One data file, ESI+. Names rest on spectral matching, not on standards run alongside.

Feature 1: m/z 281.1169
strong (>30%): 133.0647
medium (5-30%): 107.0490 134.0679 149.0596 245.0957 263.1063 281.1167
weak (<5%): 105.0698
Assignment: Ion formula C18H17O3+; adduct and structure open. (p = 0.98). Observed at 254 s.
Ranked candidates for C18H18O4 [M+H-H2O]+: Enterolactone, O=C1OCC(Cc2cccc(O)c2)C1Cc1cccc(O)c1: 0.30; not listed: 0.70
Peak assignments: m/z 281.1167 C18H17O3+ (precursor); m/z 263.1063 C18H15O2+ loss of H2O; m/z 245.0957 C18H13O+ loss of 2 H2O; m/z 149.0596 C9H9O2+ loss of C9H8O; m/z 133.0647 C9H9O+ loss of C9H8O2; m/z 107.0490 C7H7O+ loss of C11H10O2

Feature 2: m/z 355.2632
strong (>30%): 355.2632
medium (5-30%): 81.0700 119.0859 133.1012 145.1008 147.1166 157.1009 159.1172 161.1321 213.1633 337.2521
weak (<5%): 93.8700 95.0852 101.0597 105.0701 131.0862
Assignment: Ion formula C24H35O2+; adduct and structure open. Likely class: Steroids and steroid derivatives. (p = 1.00). Observed at 258 s.
Peak assignments: m/z 355.2632 C24H35O2+ (precursor); m/z 337.2521 C24H33O+ loss of H2O; m/z 213.1633 C16H21+ loss of C8H14O2; m/z 161.1321 C12H17+ loss of C12H18O2; m/z 159.1172 C12H15+ loss of C12H20O2; m/z 157.1009 C12H13+ loss of C12H22O2; m/z 147.1166 C11H15+; m/z 145.1008 C11H13+; m/z 133.1012 C10H13+; m/z 131.0862 C10H11+; m/z 119.0859 C9H11+; m/z 105.0701 C8H9+; m/z 101.0597 C5H9O2+; m/z 95.0852 C7H11+; m/z 81.0700 C6H9+

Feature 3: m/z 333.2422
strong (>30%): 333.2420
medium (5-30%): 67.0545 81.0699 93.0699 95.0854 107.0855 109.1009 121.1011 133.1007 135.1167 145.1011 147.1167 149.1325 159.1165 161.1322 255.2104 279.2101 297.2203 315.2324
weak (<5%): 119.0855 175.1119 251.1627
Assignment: Ion formula C21H33O3+; adduct and structure open. (p = 1.00). Observed at 260 s.
Peak assignments: m/z 333.2420 C21H33O3+ (precursor); m/z 315.2324 C21H31O2+ loss of H2O; m/z 297.2203 C21H29O+ loss of 2 H2O; m/z 279.2101 C21H27+ loss of 3 H2O; m/z 255.2104 C19H27+ loss of C2H6O3; m/z 175.1119 C12H15O+ loss of C9H18O2; m/z 161.1322 C12H17+ loss of C9H16O3; m/z 159.1165 C12H15+ loss of C9H18O3; m/z 149.1325 C11H17+ loss of C10H16O3; m/z 147.1167 C11H15+ loss of C10H18O3; m/z 145.1011 C11H13+ loss of C10H20O3; m/z 135.1167 C10H15+ loss of C11H18O3; m/z 133.1007 C10H13+; m/z 121.1011 C9H13+; m/z 119.0855 C9H11+; m/z 109.1009 C8H13+; m/z 107.0855 C8H11+; m/z 95.0854 C7H11+; m/z 93.0699 C7H9+; m/z 81.0699 C6H9+; m/z 67.0545 C5H7+

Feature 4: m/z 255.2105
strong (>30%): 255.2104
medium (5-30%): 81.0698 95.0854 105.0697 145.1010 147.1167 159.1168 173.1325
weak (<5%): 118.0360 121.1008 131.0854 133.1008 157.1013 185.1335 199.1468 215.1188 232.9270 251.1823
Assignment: Ion formula C19H27+; adduct and structure open. Likely class: Steroids and steroid derivatives. (p = 1.00). Observed at 270 s.
Peak assignments: m/z 255.2104 C19H27+ (precursor); m/z 173.1325 C13H17+ loss of C6H10; m/z 159.1168 C12H15+ loss of C7H12; m/z 157.1013 C12H13+ loss of C7H14; m/z 147.1167 C11H15+ loss of C8H12; m/z 145.1010 C11H13+ loss of C8H14; m/z 133.1008 C10H13+ loss of C9H14; m/z 131.0854 C10H11+ loss of C9H16; m/z 121.1008 C9H13+ loss of C10H14; m/z 105.0697 C8H9+ loss of C11H18; m/z 95.0854 C7H11+ loss of C12H16; m/z 81.0698 C6H9+ loss of C13H18

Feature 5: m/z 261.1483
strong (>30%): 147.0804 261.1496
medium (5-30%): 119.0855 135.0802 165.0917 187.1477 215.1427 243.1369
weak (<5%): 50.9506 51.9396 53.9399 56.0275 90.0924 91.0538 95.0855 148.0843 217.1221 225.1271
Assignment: Ion formula C16H21O3+; adduct and structure open. (p = 1.00). Observed at 275 s.
Peak assignments: m/z 261.1496 C16H21O3+ (precursor); m/z 225.1271 C16H17O+ loss of 2 H2O; m/z 215.1427 C15H19O+ loss of CH2O2; m/z 187.1477 C14H19+ loss of C2H2O3; m/z 165.0917 C10H13O2+ loss of C6H8O; m/z 147.0804 C10H11O+ loss of C6H10O2; m/z 135.0802 C9H11O+ loss of C7H10O2; m/z 119.0855 C9H11+ loss of C7H10O3

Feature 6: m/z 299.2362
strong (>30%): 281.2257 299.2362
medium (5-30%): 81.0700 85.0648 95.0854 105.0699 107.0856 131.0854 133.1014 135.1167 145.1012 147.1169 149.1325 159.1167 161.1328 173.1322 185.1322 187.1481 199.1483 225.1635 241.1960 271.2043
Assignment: Ion formula C21H31O+; adduct and structure open. (p = 1.00). Observed at 276 s.
Ranked candidates: 5beta-pregnan-3,20-dione, CC(=O)C1CCC2C3CCC4CC(=O)CCC4(C)C3CCC12C as [M+H-H2O]+: 0.36; CC1=CCC2=C3CCC4CC(=O)CCC4(C)C3CCC2(C)C1 as [M+H]+: 0.04; C=C=C1CCC2C3CC=C4CC(O)CCC4(C)C3CCC12C as [M+H]+: 0.04; not listed: 0.56
Peak assignments: m/z 299.2362 C21H31O+ (precursor); m/z 281.2257 C21H29+ loss of H2O; m/z 225.1635 C17H21+ loss of C4H10O; m/z 199.1483 C15H19+ loss of C6H12O; m/z 187.1481 C14H19+ loss of C7H12O; m/z 185.1322 C14H17+ loss of C7H14O; m/z 173.1322 C13H17+ loss of C8H14O; m/z 161.1328 C12H17+ loss of C9H14O; m/z 159.1167 C12H15+ loss of C9H16O; m/z 149.1325 C11H17+ loss of C10H14O; m/z 147.1169 C11H15+ loss of C10H16O; m/z 145.1012 C11H13+ loss of C10H18O; m/z 135.1167 C10H15+ loss of C11H16O; m/z 133.1014 C10H13+ loss of C11H18O; m/z 131.0854 C10H11+ loss of C11H20O; m/z 107.0856 C8H11+ loss of C13H20O; m/z 105.0699 C8H9+ loss of C13H22O; m/z 95.0854 C7H11+; m/z 85.0648 C5H9O+; m/z 81.0700 C6H9+

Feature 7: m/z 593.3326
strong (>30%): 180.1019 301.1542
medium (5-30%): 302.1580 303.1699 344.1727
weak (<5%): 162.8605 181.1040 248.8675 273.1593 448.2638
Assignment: C33H45N4O6+; most likely C33H44N4O6 as [M+H]+. No structure assigned. (p = 0.98). Observed at 282 s.
Ranked candidates for C33H44N4O6 [M+H]+: Urobilinogen, CCC1=C(C)C(Cc2[nH]c(Cc3[nH]c(CC4NC(=O)C(C)=C4CC)c(C)c3CCC(=O)O)c(CCC(=O)O)c2C)NC1=O: 0.30; not listed: 0.70
Peak assignments: m/z 303.1699 C17H23N2O3+; m/z 301.1542 C17H21N2O3+; m/z 273.1593 C16H21N2O2+; m/z 180.1019 C10H14NO2+

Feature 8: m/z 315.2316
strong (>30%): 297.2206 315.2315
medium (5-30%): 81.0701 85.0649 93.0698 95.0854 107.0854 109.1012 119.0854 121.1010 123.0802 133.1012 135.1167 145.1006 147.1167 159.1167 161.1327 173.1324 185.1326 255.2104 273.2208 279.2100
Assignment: Ion formula C21H31O2+; adduct and structure open. (p = 1.00). Observed at 287 s.
Ranked candidates: 5beta-pregn-11-ene-3,20-dione, CC(=O)C1CCC2C3CCC4CC(=O)CCC4(C)C3C=CC12C as [M+H]+: 0.37; 5beta-dihydrodeoxycorticosterone, CC12CCC(=O)CC1CCC1C2CCC2(C)C(C(=O)CO)CCC12 as [M+H-H2O]+: 0.04; not listed: 0.59
Peak assignments: m/z 315.2315 C21H31O2+ (precursor); m/z 297.2206 C21H29O+ loss of H2O; m/z 279.2100 C21H27+ loss of 2 H2O; m/z 273.2208 C19H29O+ loss of C2H2O; m/z 255.2104 C19H27+ loss of C2H4O2; m/z 185.1326 C14H17+ loss of C7H14O2; m/z 173.1324 C13H17+ loss of C8H14O2; m/z 161.1327 C12H17+ loss of C9H14O2; m/z 159.1167 C12H15+ loss of C9H16O2; m/z 147.1167 C11H15+ loss of C10H16O2; m/z 145.1006 C11H13+ loss of C10H18O2; m/z 135.1167 C10H15+ loss of C11H16O2; m/z 133.1012 C10H13+ loss of C11H18O2; m/z 123.0802 C8H11O+ loss of C13H20O; m/z 121.1010 C9H13+ loss of C12H18O2; m/z 119.0854 C9H11+ loss of C12H20O2; m/z 109.1012 C8H13+; m/z 107.0854 C8H11+; m/z 95.0854 C7H11+; m/z 93.0698 C7H9+; m/z 85.0649 C5H9O+; m/z 81.0701 C6H9+

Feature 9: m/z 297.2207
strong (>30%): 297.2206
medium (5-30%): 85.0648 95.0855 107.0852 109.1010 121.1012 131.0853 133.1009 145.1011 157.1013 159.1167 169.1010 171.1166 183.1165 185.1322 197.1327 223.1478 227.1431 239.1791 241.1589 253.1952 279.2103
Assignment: Ion formula C21H29O+; adduct and structure open. Likely class: Steroids and steroid derivatives. (p = 0.96). Observed at 287 s.
Peak assignments: m/z 297.2206 C21H29O+ (precursor); m/z 279.2103 C21H27+ loss of H2O; m/z 253.1952 C19H25+ loss of C2H4O; m/z 241.1589 C17H21O+ loss of C4H8; m/z 239.1791 C18H23+ loss of C3H6O; m/z 227.1431 C16H19O+ loss of C5H10; m/z 223.1478 C17H19+ loss of C4H10O; m/z 197.1327 C15H17+ loss of C6H12O; m/z 185.1322 C14H17+ loss of C7H12O; m/z 183.1165 C14H15+ loss of C7H14O; m/z 171.1166 C13H15+ loss of C8H14O; m/z 169.1010 C13H13+ loss of C8H16O; m/z 159.1167 C12H15+ loss of C9H14O; m/z 157.1013 C12H13+ loss of C9H16O; m/z 145.1011 C11H13+ loss of C10H16O; m/z 133.1009 C10H13+ loss of C11H16O; m/z 131.0853 C10H11+ loss of C11H18O; m/z 121.1012 C9H13+ loss of C12H16O; m/z 109.1010 C8H13+ loss of C13H16O; m/z 107.0852 C8H11+ loss of C13H18O; m/z 95.0855 C7H11+; m/z 85.0648 C5H9O+

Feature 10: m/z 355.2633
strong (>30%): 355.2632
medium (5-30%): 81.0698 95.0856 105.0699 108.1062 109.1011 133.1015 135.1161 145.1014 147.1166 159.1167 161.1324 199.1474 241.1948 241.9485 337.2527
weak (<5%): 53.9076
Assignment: Ion formula C24H35O2+; adduct and structure open. (p = 1.00). Observed at 292 s.
Peak assignments: m/z 355.2632 C24H35O2+ (precursor); m/z 337.2527 C24H33O+ loss of H2O; m/z 241.1948 C18H25+ loss of C6H10O2; m/z 199.1474 C15H19+ loss of C9H16O2; m/z 161.1324 C12H17+ loss of C12H18O2; m/z 159.1167 C12H15+ loss of C12H20O2; m/z 147.1166 C11H15+; m/z 145.1014 C11H13+; m/z 135.1161 C10H15+; m/z 133.1015 C10H13+; m/z 109.1011 C8H13+; m/z 105.0699 C8H9+; m/z 95.0856 C7H11+; m/z 81.0698 C6H9+

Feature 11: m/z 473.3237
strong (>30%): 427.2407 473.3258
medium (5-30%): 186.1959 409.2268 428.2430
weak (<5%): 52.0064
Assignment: No confident match or formula. Observed at 294 s.

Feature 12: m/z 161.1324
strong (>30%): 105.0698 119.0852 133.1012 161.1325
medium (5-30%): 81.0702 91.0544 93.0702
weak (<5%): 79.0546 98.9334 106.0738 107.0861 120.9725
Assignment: Ion formula C12H17+; adduct and structure open. (p = 0.99). Observed at 299 s.
Peak assignments: m/z 161.1325 C12H17+ (precursor); m/z 133.1012 C10H13+ loss of C2H4; m/z 119.0852 C9H11+ loss of C3H6; m/z 107.0861 C8H11+ loss of C4H6; m/z 105.0698 C8H9+ loss of C4H8; m/z 93.0702 C7H9+ loss of C5H8; m/z 91.0544 C7H7+ loss of C5H10; m/z 81.0702 C6H9+ loss of C6H8; m/z 79.0546 C6H7+ loss of C6H10

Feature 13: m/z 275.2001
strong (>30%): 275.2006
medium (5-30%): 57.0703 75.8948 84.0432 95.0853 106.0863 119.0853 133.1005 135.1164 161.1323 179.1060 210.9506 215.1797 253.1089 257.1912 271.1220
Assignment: Ion formula C18H27O2+; adduct and structure open. (p = 0.98). Observed at 300 s.
Peak assignments: m/z 275.2006 C18H27O2+ (precursor); m/z 215.1797 C16H23+ loss of C2H4O2; m/z 179.1060 C11H15O2+ loss of C7H12; m/z 161.1323 C12H17+ loss of C6H10O2; m/z 135.1164 C10H15+ loss of C8H12O2; m/z 133.1005 C10H13+ loss of C8H14O2; m/z 119.0853 C9H11+ loss of C9H16O2; m/z 95.0853 C7H11+ loss of C11H16O2; m/z 57.0703 C4H9+

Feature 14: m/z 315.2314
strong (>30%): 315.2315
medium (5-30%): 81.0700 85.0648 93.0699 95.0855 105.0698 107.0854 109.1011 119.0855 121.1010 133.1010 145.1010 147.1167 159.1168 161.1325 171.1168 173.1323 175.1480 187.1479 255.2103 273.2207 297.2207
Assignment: Ion formula C21H31O2+; adduct and structure open. Likely class: Steroids and steroid derivatives. (p = 1.00). Observed at 302 s.
Peak assignments: m/z 315.2315 C21H31O2+ (precursor); m/z 297.2207 C21H29O+ loss of H2O; m/z 273.2207 C19H29O+ loss of C2H2O; m/z 255.2103 C19H27+ loss of C2H4O2; m/z 187.1479 C14H19+ loss of C7H12O2; m/z 175.1480 C13H19+ loss of C8H12O2; m/z 173.1323 C13H17+ loss of C8H14O2; m/z 171.1168 C13H15+ loss of C8H16O2; m/z 161.1325 C12H17+ loss of C9H14O2; m/z 159.1168 C12H15+ loss of C9H16O2; m/z 147.1167 C11H15+ loss of C10H16O2; m/z 145.1010 C11H13+ loss of C10H18O2; m/z 133.1010 C10H13+ loss of C11H18O2; m/z 121.1010 C9H13+ loss of C12H18O2; m/z 119.0855 C9H11+ loss of C12H20O2; m/z 109.1011 C8H13+; m/z 107.0854 C8H11+; m/z 105.0698 C8H9+; m/z 95.0855 C7H11+; m/z 93.0699 C7H9+; m/z 85.0648 C5H9O+; m/z 81.0700 C6H9+

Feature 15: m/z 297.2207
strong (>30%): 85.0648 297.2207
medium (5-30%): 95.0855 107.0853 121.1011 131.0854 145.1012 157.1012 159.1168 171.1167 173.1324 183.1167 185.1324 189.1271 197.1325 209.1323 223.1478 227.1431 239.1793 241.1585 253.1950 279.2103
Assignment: Ion formula C21H29O+; adduct and structure open. Likely class: Steroids and steroid derivatives. (p = 0.96). Observed at 303 s.
Peak assignments: m/z 297.2207 C21H29O+ (precursor); m/z 279.2103 C21H27+ loss of H2O; m/z 253.1950 C19H25+ loss of C2H4O; m/z 241.1585 C17H21O+ loss of C4H8; m/z 239.1793 C18H23+ loss of C3H6O; m/z 227.1431 C16H19O+ loss of C5H10; m/z 223.1478 C17H19+ loss of C4H10O; m/z 209.1323 C16H17+ loss of C5H12O; m/z 197.1325 C15H17+ loss of C6H12O; m/z 189.1271 C13H17O+ loss of C8H12; m/z 185.1324 C14H17+ loss of C7H12O; m/z 183.1167 C14H15+ loss of C7H14O; m/z 173.1324 C13H17+ loss of C8H12O; m/z 171.1167 C13H15+ loss of C8H14O; m/z 159.1168 C12H15+ loss of C9H14O; m/z 157.1012 C12H13+ loss of C9H16O; m/z 145.1012 C11H13+ loss of C10H16O; m/z 131.0854 C10H11+ loss of C11H18O; m/z 121.1011 C9H13+ loss of C12H16O; m/z 107.0853 C8H11+ loss of C13H18O; m/z 95.0855 C7H11+; m/z 85.0648 C5H9O+

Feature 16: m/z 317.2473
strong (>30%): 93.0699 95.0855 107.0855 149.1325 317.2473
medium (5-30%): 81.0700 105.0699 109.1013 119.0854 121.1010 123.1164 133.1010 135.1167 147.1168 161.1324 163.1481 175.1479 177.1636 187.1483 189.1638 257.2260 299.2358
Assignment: Ion formula C21H33O2+; adduct and structure open. (p = 1.00). Observed at 317 s.
Peak assignments: m/z 317.2473 C21H33O2+ (precursor); m/z 299.2358 C21H31O+ loss of H2O; m/z 257.2260 C19H29+ loss of C2H4O2; m/z 189.1638 C14H21+ loss of C7H12O2; m/z 187.1483 C14H19+ loss of C7H14O2; m/z 177.1636 C13H21+ loss of C8H12O2; m/z 175.1479 C13H19+ loss of C8H14O2; m/z 163.1481 C12H19+ loss of C9H14O2; m/z 161.1324 C12H17+ loss of C9H16O2; m/z 149.1325 C11H17+ loss of C10H16O2; m/z 147.1168 C11H15+ loss of C10H18O2; m/z 135.1167 C10H15+ loss of C11H18O2; m/z 133.1010 C10H13+ loss of C11H20O2; m/z 123.1164 C9H15+ loss of C12H18O2; m/z 121.1010 C9H13+ loss of C12H20O2; m/z 119.0854 C9H11+ loss of C12H22O2; m/z 109.1013 C8H13+; m/z 107.0855 C8H11+; m/z 105.0699 C8H9+; m/z 95.0855 C7H11+; m/z 93.0699 C7H9+; m/z 81.0700 C6H9+

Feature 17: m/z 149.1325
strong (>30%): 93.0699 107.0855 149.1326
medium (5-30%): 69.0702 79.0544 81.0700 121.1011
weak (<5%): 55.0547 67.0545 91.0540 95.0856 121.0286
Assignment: Ion formula C11H17+; adduct and structure open. (p = 1.00). Observed at 318 s.
Peak assignments: m/z 149.1326 C11H17+ (precursor); m/z 121.1011 C9H13+ loss of C2H4; m/z 107.0855 C8H11+ loss of C3H6; m/z 93.0699 C7H9+ loss of C4H8; m/z 81.0700 C6H9+ loss of C5H8; m/z 79.0544 C6H7+ loss of C5H10; m/z 69.0702 C5H9+ loss of C6H8

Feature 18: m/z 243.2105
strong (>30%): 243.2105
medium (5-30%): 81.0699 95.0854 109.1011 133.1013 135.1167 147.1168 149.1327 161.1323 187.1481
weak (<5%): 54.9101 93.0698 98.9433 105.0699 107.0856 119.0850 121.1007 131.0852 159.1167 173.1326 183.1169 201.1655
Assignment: Ion formula C18H27+; adduct and structure open. (p = 1.00). Observed at 320 s.
Peak assignments: m/z 243.2105 C18H27+ (precursor); m/z 187.1481 C14H19+ loss of C4H8; m/z 173.1326 C13H17+ loss of C5H10; m/z 161.1323 C12H17+ loss of C6H10; m/z 159.1167 C12H15+ loss of C6H12; m/z 149.1327 C11H17+ loss of C7H10; m/z 147.1168 C11H15+ loss of C7H12; m/z 135.1167 C10H15+ loss of C8H12; m/z 133.1013 C10H13+ loss of C8H14; m/z 131.0852 C10H11+ loss of C8H16; m/z 121.1007 C9H13+ loss of C9H14; m/z 119.0850 C9H11+ loss of C9H16; m/z 109.1011 C8H13+ loss of C10H14; m/z 107.0856 C8H11+ loss of C10H16; m/z 105.0699 C8H9+ loss of C10H18; m/z 95.0854 C7H11+ loss of C11H16; m/z 93.0698 C7H9+ loss of C11H18; m/z 81.0699 C6H9+ loss of C12H18

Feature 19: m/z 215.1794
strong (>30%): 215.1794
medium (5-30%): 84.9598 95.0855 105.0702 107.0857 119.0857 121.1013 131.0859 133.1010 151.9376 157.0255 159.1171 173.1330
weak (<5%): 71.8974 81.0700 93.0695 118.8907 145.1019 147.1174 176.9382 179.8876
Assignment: Ion formula C16H23+; adduct and structure open. (p = 1.00). Observed at 322 s.
Peak assignments: m/z 215.1794 C16H23+ (precursor); m/z 173.1330 C13H17+ loss of C3H6; m/z 159.1171 C12H15+ loss of C4H8; m/z 147.1174 C11H15+ loss of C5H8; m/z 145.1019 C11H13+ loss of C5H10; m/z 133.1010 C10H13+ loss of C6H10; m/z 131.0859 C10H11+ loss of C6H12; m/z 121.1013 C9H13+ loss of C7H10; m/z 119.0857 C9H11+ loss of C7H12; m/z 107.0857 C8H11+ loss of C8H12; m/z 105.0702 C8H9+ loss of C8H14; m/z 95.0855 C7H11+ loss of C9H12; m/z 93.0695 C7H9+ loss of C9H14; m/z 81.0700 C6H9+ loss of C10H14

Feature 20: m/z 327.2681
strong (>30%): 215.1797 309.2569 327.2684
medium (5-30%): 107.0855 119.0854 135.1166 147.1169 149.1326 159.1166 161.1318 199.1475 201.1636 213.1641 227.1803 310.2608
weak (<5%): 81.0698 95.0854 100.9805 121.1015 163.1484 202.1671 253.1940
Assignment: Ion formula C23H35O+; adduct and structure open. (p = 0.98). Observed at 325 s.
Ranked candidates: C=C1C=CCC23CCC4C(CCC5CC(O)CCC54C)C2CCC13 as [M+H]+: 0.18; C#CC(C)C1CCC2C3CC=C4CC(O)CCC4(C)C3CCC12C as [M+H]+: 0.09; CC1CC(O)CC2CCC3=C4CCC5CCCCC5C4=CCC3C12 as [M+H]+: 0.05; C=C=CC(O)C1CCC2C3CCC4CC(O)CCC4(C)C3CCC12C as [M+H-H2O]+: 0.04; not listed: 0.64
Peak assignments: m/z 327.2684 C23H35O+ (precursor); m/z 309.2569 C23H33+ loss of H2O; m/z 253.1940 C19H25+ loss of C4H10O; m/z 227.1803 C17H23+ loss of C6H12O; m/z 215.1797 C16H23+ loss of C7H12O; m/z 213.1641 C16H21+ loss of C7H14O; m/z 201.1636 C15H21+ loss of C8H14O; m/z 199.1475 C15H19+ loss of C8H16O; m/z 163.1484 C12H19+ loss of C11H16O; m/z 161.1318 C12H17+ loss of C11H18O; m/z 159.1166 C12H15+ loss of C11H20O; m/z 149.1326 C11H17+ loss of C12H18O; m/z 147.1169 C11H15+ loss of C12H20O; m/z 135.1166 C10H15+ loss of C13H20O; m/z 121.1015 C9H13+; m/z 119.0854 C9H11+; m/z 107.0855 C8H11+; m/z 95.0854 C7H11+; m/z 81.0698 C6H9+

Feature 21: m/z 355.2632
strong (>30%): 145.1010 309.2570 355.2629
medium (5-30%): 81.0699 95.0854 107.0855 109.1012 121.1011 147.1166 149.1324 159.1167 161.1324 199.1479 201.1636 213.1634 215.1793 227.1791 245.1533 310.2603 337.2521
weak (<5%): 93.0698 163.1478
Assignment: Ion formula C24H35O2+; adduct and structure open. (p = 1.00). Observed at 325 s.
Peak assignments: m/z 355.2629 C24H35O2+ (precursor); m/z 337.2521 C24H33O+ loss of H2O; m/z 309.2570 C23H33+ loss of CH2O2; m/z 245.1533 C16H21O2+ loss of C8H14; m/z 227.1791 C17H23+ loss of C7H12O2; m/z 215.1793 C16H23+ loss of C8H12O2; m/z 213.1634 C16H21+ loss of C8H14O2; m/z 201.1636 C15H21+ loss of C9H14O2; m/z 199.1479 C15H19+ loss of C9H16O2; m/z 163.1478 C12H19+ loss of C12H16O2; m/z 161.1324 C12H17+ loss of C12H18O2; m/z 159.1167 C12H15+ loss of C12H20O2; m/z 149.1324 C11H17+; m/z 147.1166 C11H15+; m/z 145.1010 C11H13+; m/z 121.1011 C9H13+; m/z 109.1012 C8H13+; m/z 107.0855 C8H11+; m/z 95.0854 C7H11+; m/z 93.0698 C7H9+; m/z 81.0699 C6H9+

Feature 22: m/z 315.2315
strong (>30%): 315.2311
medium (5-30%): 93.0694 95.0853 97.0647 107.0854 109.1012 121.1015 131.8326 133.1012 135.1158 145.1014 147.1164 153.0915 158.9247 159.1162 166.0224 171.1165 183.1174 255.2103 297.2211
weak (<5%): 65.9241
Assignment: Ion formula C21H31O2+; adduct and structure open. Likely class: Steroids and steroid derivatives. (p = 1.00). Observed at 355 s.
Peak assignments: m/z 315.2311 C21H31O2+ (precursor); m/z 297.2211 C21H29O+ loss of H2O; m/z 255.2103 C19H27+ loss of C2H4O2; m/z 183.1174 C14H15+ loss of C7H16O2; m/z 171.1165 C13H15+ loss of C8H16O2; m/z 159.1162 C12H15+ loss of C9H16O2; m/z 153.0915 C9H13O2+ loss of C12H18; m/z 147.1164 C11H15+ loss of C10H16O2; m/z 145.1014 C11H13+ loss of C10H18O2; m/z 135.1158 C10H15+ loss of C11H16O2; m/z 133.1012 C10H13+ loss of C11H18O2; m/z 121.1015 C9H13+ loss of C12H18O2; m/z 109.1012 C8H13+; m/z 107.0854 C8H11+; m/z 97.0647 C6H9O+; m/z 95.0853 C7H11+; m/z 93.0694 C7H9+

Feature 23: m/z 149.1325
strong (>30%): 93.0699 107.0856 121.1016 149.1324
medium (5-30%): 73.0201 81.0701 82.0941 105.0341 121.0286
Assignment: Ion formula C11H17+; adduct and structure open. (p = 1.00). Observed at 397 s.
Peak assignments: m/z 149.1324 C11H17+ (precursor); m/z 121.1016 C9H13+ loss of C2H4; m/z 107.0856 C8H11+ loss of C3H6; m/z 93.0699 C7H9+ loss of C4H8; m/z 81.0701 C6H9+ loss of C5H8

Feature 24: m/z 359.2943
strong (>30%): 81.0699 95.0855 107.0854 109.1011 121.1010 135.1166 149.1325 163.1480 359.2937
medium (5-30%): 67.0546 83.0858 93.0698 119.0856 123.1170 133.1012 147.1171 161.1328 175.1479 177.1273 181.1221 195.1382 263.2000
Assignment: [M+H-H2O]+ of Lithocholic acid (C24H40O3); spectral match. CC(CCC(=O)O)C1CCC2C3CCC4CC(O)CCC4(C)C3CCC12C. Observed at 407 s.
Peak assignments: m/z 359.2937 C24H39O2+ (precursor); m/z 263.2000 C17H27O2+ loss of C7H12; m/z 195.1382 C12H19O2+ loss of C12H20; m/z 181.1221 C11H17O2+ loss of C13H22; m/z 177.1273 C12H17O+ loss of C12H22O; m/z 175.1479 C13H19+ loss of C11H20O2; m/z 163.1480 C12H19+ loss of C12H20O2; m/z 161.1328 C12H17+ loss of C12H22O2; m/z 149.1325 C11H17+; m/z 147.1171 C11H15+; m/z 135.1166 C10H15+; m/z 133.1012 C10H13+; m/z 123.1170 C9H15+; m/z 121.1010 C9H13+; m/z 119.0856 C9H11+; m/z 109.1011 C8H13+; m/z 107.0854 C8H11+; m/z 95.0855 C7H11+; m/z 93.0698 C7H9+; m/z 83.0858 C6H11+; m/z 81.0699 C6H9+; m/z 67.0546 C5H7+

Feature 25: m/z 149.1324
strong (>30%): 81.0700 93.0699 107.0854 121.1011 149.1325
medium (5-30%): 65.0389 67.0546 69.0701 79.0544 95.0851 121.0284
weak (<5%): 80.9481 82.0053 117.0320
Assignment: Ion formula C11H17+; adduct and structure open. (p = 1.00). Observed at 418 s.
Peak assignments: m/z 149.1325 C11H17+ (precursor); m/z 121.1011 C9H13+ loss of C2H4; m/z 107.0854 C8H11+ loss of C3H6; m/z 95.0851 C7H11+ loss of C4H6; m/z 93.0699 C7H9+ loss of C4H8; m/z 81.0700 C6H9+ loss of C5H8; m/z 79.0544 C6H7+ loss of C5H10; m/z 69.0701 C5H9+ loss of C6H8; m/z 67.0546 C5H7+ loss of C6H10; m/z 65.0389 C5H5+ loss of C6H12

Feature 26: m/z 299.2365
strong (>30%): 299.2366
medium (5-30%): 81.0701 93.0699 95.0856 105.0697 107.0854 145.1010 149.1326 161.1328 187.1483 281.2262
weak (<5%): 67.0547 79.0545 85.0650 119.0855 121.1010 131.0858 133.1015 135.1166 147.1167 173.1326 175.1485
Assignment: Ion formula C21H31O+; adduct and structure open. (p = 1.00). Observed at 449 s.
Peak assignments: m/z 299.2366 C21H31O+ (precursor); m/z 281.2262 C21H29+ loss of H2O; m/z 187.1483 C14H19+ loss of C7H12O; m/z 175.1485 C13H19+ loss of C8H12O; m/z 173.1326 C13H17+ loss of C8H14O; m/z 161.1328 C12H17+ loss of C9H14O; m/z 149.1326 C11H17+ loss of C10H14O; m/z 147.1167 C11H15+ loss of C10H16O; m/z 145.1010 C11H13+ loss of C10H18O; m/z 135.1166 C10H15+ loss of C11H16O; m/z 133.1015 C10H13+ loss of C11H18O; m/z 131.0858 C10H11+ loss of C11H20O; m/z 121.1010 C9H13+ loss of C12H18O; m/z 119.0855 C9H11+ loss of C12H20O; m/z 107.0854 C8H11+ loss of C13H20O; m/z 105.0697 C8H9+ loss of C13H22O; m/z 95.0856 C7H11+; m/z 93.0699 C7H9+; m/z 85.0650 C5H9O+; m/z 81.0701 C6H9+; m/z 79.0545 C6H7+; m/z 67.0547 C5H7+

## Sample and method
Sample origin: Rattus
MS platform: Q Exactive
Preparation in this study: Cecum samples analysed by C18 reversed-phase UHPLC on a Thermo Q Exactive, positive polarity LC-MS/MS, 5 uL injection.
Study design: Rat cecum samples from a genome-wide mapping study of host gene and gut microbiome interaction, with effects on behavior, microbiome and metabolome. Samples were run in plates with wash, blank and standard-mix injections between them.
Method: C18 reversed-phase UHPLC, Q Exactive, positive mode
Material: cecum
Data set: SEED - Rat Cecum
Accession: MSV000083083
